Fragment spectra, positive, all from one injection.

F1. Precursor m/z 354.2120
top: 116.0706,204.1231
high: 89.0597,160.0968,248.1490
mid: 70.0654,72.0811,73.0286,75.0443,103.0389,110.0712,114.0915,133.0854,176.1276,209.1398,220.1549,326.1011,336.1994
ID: Ion formula C15H32NO8+; adduct and structure open. Elutes at 2.0 min.

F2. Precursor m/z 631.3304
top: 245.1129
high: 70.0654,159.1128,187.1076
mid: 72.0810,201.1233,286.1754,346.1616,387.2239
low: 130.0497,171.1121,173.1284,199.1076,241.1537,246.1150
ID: Fragment formulas: 245.1129 C10H17N2O5+, 187.1076 C8H15N2O3+, 159.1128 C7H15N2O2+, 70.0654 C4H8N+. Ion C27H47N6O11+, likely [M+H]+ of C27H46N6O11; structure open. Elutes at 2.0 min.

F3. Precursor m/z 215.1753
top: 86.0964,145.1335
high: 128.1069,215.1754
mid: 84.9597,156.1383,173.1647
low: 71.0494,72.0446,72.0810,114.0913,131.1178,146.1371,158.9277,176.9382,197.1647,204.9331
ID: Assigned ions: 173.1647 C9H21N2O+, 156.1383 C9H18NO+, 145.1335 C7H17N2O+, 131.1178 C6H15N2O+, 128.1069 C7H14NO+, 86.0964 C5H12N+. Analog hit: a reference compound | CCC(=O)NCCCCCNC(C)=O | [M+H]+ | delta +14.0157 | +CH2. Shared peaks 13, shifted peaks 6. Ion C11H23N2O2+, neutral C11H22N2O2. Most simply one more CH2 (methylated form or homolog), position undetermined. Elutes at 2.1 min.

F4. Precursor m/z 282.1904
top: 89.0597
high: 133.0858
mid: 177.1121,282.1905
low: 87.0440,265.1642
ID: Ion formula C12H28NO6+; adduct and structure open. Elutes at 2.1 min.

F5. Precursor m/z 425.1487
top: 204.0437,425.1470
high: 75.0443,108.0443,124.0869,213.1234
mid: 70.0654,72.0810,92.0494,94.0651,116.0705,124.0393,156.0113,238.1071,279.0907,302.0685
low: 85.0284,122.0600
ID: Ion C18H25N4O6S+, likely [M+H]+ of C18H24N4O6S; structure open. Elutes at 2.2 min.
Chance of each structure for C18H24N4O6S [M+H]+: Cc1cc(C)nc(NS(=O)(=O)c2ccc(NC3OC(C)C(O)C(O)C3O)cc2)n1 (in silico), p=0.22 | not listed, p=0.78

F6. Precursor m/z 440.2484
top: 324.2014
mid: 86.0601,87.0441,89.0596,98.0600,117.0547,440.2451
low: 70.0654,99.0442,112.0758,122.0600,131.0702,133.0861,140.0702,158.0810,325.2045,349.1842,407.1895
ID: Ion formula probably C19H38NO10+. Elutes at 2.3 min.

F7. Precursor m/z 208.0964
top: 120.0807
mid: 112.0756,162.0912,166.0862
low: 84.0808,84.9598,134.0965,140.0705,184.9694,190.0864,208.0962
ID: The precursor loses C2H2O (ketene) to 166.0862, CH2O2 (formic acid (or H2O + CO)) to 162.0912. Diagnostic: 120.0807 phenylalanine immonium. Tentative: N-acetylphenylalanine (C11H13NO3, [M+H]+), N(C(C)=O)C(Cc1ccccc1)C(=O)O, or a close isomer. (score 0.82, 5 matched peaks). Elutes at 2.6 min.

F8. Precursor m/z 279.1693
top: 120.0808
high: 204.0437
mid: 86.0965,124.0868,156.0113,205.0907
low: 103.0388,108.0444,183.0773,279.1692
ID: Ion C15H23N2O3+, likely [M+H]+ of C15H22N2O3; structure open. Class: Carboxylic acids and derivatives. Elutes at 2.6 min.
Chance of each structure for C15H22N2O3 [M+H]+: H-Phe-Leu-OH, CC(C)CC(NC(=O)C(N)Cc1ccccc1)C(=O)O, p=0.06 | Phenylalanylisoleucine, CCC(C)C(NC(=O)C(N)Cc1ccccc1)C(=O)O, p=0.04 | not listed, p=0.90

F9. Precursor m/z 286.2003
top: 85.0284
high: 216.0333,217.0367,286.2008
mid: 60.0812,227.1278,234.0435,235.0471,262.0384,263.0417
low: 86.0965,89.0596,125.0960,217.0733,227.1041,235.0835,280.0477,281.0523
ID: Fragment formulas: 227.1278 C12H19O4+, 125.0960 C8H13O+, 85.0284 C4H5O2+, 60.0812 C3H10N+. CAR 8:1, C15H27NO4, [M+H]+; acylcarnitine by its class-specific fragments. Elutes at 2.7 min.

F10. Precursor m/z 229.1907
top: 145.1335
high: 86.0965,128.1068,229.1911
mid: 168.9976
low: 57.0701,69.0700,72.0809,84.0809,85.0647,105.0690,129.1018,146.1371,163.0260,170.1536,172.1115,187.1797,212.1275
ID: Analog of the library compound (CCC(=O)NCCCCCNC(C)=O); mass difference +28.0313, +C2H4. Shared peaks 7, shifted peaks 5. Formula C12H24N2O2, [M+H]+. The formula is firmer than the structure. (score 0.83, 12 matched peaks). Elutes at 2.7 min.

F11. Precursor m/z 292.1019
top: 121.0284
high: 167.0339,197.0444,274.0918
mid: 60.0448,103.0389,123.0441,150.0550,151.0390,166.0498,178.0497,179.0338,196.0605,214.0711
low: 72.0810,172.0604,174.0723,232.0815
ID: Ion formula C11H18NO8+; adduct and structure open. Class: Organooxygen compounds. Elutes at 2.9 min.

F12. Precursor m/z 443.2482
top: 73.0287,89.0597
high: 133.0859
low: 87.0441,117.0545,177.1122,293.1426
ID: Peaks explained: 89.0597 C4H9O2+, 73.0287 C3H5O2+. Ion C19H39O11+, likely [M+H]+ of C19H38O11; structure open. Elutes at 2.9 min.
Chance of each structure for C19H38O11 [M+H]+: O=COCCOCCOCCOCCOCCOCCOCCOCCOCCO (in silico), p=0.17 | O=C(O)CCOCCOCCOCCOCCOCCOCCOCCOCCO, p=0.05 | not listed, p=0.78

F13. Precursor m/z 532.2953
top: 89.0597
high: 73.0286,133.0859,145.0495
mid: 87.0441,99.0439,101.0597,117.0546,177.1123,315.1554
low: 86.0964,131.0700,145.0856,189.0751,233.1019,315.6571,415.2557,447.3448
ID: Assigned ions: 145.0495 C6H9O4+, 89.0597 C4H9O2+, 73.0286 C3H5O2+. Ion C22H46NO13+, likely [M+NH4]+ of C22H42O13; structure open. Elutes at 3.0 min.
Chance of each structure for C22H42O13 [M+NH4]+: O=C(O)CCC(=O)OCCOCCOCCOCCOCCOCCOCCOCCOCCO (in silico), p=0.16 | not listed, p=0.84

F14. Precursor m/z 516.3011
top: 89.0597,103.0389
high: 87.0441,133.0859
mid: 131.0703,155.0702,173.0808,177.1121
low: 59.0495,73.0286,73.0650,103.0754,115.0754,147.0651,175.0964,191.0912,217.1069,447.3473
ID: Fragment formulas: 103.0389 C4H7O3+, 89.0597 C4H9O2+, 87.0441 C4H7O2+. Ion C22H46NO12+, likely [M+NH4]+ of C22H42O12; structure open. Elutes at 3.2 min.
Chance of each structure for C22H42O12 [M+NH4]+: O=C(O)CCCCC(=O)OCCOCCOCCOCCOCCOCCOCCOCCO, p=0.49 | not listed, p=0.51

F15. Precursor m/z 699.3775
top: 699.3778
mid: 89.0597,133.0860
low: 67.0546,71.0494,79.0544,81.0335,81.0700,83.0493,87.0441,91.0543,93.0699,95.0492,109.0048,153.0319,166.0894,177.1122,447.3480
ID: Ion C30H60NaO16+, likely [M+Na]+ of C30H60O16; structure open. This ion alone may not settle the call. Elutes at 3.5 min.

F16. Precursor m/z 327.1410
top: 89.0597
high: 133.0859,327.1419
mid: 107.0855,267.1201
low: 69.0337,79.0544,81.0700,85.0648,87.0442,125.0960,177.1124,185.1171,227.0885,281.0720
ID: Main product ions: 267.1201 C12H20NaO5+, 227.0885 C9H16NaO5+, 107.0855 C8H11+, 89.0597 C4H9O2+. Ion C14H24NaO7+, likely [M+Na]+ of C14H24O7; structure open. Elutes at 3.7 min.

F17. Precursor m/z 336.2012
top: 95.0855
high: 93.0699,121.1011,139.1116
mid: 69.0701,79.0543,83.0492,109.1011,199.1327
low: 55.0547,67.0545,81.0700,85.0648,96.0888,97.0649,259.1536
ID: Fragment formulas: 139.1116 C9H15O+, 121.1011 C9H13+, 95.0855 C7H11+, 93.0699 C7H9+. Ion C15H30NO7+, likely [M+NH4]+ of C15H26O7; structure open. Elutes at 3.9 min.

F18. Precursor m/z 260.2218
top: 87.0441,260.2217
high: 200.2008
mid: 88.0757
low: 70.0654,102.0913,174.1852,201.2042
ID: Assigned ions: 200.2008 C12H26NO+, 87.0441 C4H7O2+. Ion C14H30NO3+, likely [M+H]+ of C14H29NO3; structure open. Elutes at 4.0 min.
Chance of each structure for C14H29NO3 [M+H]+: CCCCCCCCN(CCO)CCOC(C)=O (in silico), p=0.15 | not listed, p=0.85

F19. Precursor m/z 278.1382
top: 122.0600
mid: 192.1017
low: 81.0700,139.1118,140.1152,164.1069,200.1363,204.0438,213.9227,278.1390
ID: Ion formula C15H20NO4+; adduct and structure open. Elutes at 4.1 min.

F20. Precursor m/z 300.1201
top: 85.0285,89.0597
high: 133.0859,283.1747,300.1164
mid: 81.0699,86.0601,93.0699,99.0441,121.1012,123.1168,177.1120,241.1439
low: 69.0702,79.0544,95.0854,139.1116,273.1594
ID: Ion formula C15H19NNaO4+; adduct and structure open. This ion alone may not settle the call. Elutes at 4.1 min.

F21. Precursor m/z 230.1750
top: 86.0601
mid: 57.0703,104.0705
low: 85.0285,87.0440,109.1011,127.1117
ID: Ion C12H24NO3+, likely [M+H]+ of C12H23NO3; structure open. Elutes at 4.2 min.

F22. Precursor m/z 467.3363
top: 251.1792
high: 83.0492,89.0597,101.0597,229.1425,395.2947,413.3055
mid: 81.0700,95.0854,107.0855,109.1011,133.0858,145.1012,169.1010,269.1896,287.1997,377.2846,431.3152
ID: Fragment formulas: 395.2947 C27H39O2+, 251.1792 C19H23+. Ion C27H47O6+, likely [M+H]+ of C27H46O6; structure open. Elutes at 4.2 min.

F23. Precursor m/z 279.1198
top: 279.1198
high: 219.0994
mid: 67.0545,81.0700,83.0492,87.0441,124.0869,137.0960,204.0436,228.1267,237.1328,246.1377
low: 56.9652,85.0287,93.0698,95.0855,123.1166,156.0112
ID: Peaks explained: 219.0994 C11H16NaO3+, 81.0700 C6H9+. Ion C13H20NaO5+, likely [M+Na]+ of C13H20O5; structure open. Elutes at 4.2 min.

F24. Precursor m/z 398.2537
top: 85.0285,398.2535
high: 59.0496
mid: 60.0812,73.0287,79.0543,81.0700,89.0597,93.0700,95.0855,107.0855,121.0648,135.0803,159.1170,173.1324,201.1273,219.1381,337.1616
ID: acylcarnitine; CAR 14:3;O2; C21H35NO6; [M+H]+. Elutes at 4.2 min.

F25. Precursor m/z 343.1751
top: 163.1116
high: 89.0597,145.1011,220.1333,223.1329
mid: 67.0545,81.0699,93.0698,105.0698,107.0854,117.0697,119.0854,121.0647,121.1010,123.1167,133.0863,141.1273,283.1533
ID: Ion C17H27O7+, likely [M+H]+ of C17H26O7; structure open. Elutes at 4.2 min.

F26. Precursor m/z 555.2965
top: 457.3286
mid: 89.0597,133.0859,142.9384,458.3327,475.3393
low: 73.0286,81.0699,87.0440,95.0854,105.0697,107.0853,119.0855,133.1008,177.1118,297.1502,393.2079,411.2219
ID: Ion C27H48NaO8S+, likely [M+Na]+ of C27H48O8S; structure open. Class: Steroids and steroid derivatives. Elutes at 4.3 min.

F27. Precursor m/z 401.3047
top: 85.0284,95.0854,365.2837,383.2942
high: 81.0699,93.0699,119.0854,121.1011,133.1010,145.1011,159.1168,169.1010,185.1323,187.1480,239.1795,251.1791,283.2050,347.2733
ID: Main product ions: 383.2942 C26H39O2+, 365.2837 C26H37O+. Ion formula C26H41O3+; adduct and structure open. Class: Steroids and steroid derivatives. Elutes at 4.5 min.

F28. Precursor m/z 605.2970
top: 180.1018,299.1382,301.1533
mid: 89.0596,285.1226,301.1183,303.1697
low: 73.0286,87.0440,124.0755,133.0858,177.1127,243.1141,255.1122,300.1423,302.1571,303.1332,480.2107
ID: Fragments: 301.1533 C17H21N2O3+, 180.1018 C10H14NO2+. Ion C33H41N4O7+, likely [M+H]+ of C33H40N4O7; structure open. Elutes at 4.6 min.

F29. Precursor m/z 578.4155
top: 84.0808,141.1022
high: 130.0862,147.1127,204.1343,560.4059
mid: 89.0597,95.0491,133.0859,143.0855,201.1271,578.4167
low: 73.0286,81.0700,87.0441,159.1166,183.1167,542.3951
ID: Ion C32H56N3O6+, likely [M+H]+ of C32H55N3O6; structure open. Elutes at 4.6 min.
Chance of each structure for C32H55N3O6 [M+H]+: CC(CCC(=O)NCC(=O)O)C1CCC2C3C(O)CC4CC(NC(CCCCN)C(=O)O)CCC4(C)C3CCC12C, p=0.10 | CC(CCC(=O)NCC(=O)O)C1CCC2C3C(O)CC4CC(NCCCCC(N)C(=O)O)CCC4(C)C3CCC12C, p=0.06 | CC(CCC(=O)NCC(=O)NC(CCCCN)C(=O)O)C1CCC2C3CC(O)C4CC(O)CCC4(C)C3CCC12C (in silico), p=0.03 | not listed, p=0.81

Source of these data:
Organism: Homo sapiens
Instrument: Q Exactive
Study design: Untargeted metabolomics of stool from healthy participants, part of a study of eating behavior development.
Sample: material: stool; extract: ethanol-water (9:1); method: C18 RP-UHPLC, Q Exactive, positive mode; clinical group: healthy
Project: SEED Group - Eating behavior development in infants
Tags: Metabolomics
